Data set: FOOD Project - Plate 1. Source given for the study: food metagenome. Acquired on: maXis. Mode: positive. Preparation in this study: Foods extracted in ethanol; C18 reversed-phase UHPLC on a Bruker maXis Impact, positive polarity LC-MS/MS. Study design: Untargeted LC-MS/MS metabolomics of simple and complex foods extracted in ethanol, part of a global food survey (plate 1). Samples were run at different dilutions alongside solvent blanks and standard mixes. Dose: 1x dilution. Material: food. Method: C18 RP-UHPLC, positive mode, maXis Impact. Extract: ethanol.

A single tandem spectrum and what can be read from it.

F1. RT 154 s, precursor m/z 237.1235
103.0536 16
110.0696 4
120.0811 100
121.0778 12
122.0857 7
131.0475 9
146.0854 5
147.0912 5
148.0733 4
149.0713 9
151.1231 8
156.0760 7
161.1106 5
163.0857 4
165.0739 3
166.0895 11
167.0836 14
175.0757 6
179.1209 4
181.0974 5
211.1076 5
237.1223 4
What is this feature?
C12H17N2O3+; most likely C12H16N2O3 as [M+H]+. No structure assigned. Likely class: Carboxylic acids and derivatives. Confidence 0.99.
Peaks: 103.0536: C8H7+ | 120.0811: C8H10N+ | 147.0912: C9H11N2+ (loss of C3H6O3) | 149.0713: C8H9N2O+ (loss of C4H8O2) | 151.1231: C9H15N2+ (loss of C3H2O3) | 175.0757: C11H11O2+ (loss of CH6N2O) | 181.0974: C9H13N2O2+ (loss of C3H4O) | 211.1076: C10H15N2O3+ (loss of C2H2) | 237.1223: C12H17N2O3+ precursor
Chance of each structure for C12H16N2O3 [M+H]+: beta-Ala-Phe, NCCC(=O)NC(Cc1ccccc1)C(=O)O: 39% | Ala-phe, CC(N)C(=O)NC(Cc1ccccc1)C(=O)O: 10% | not listed: 51%
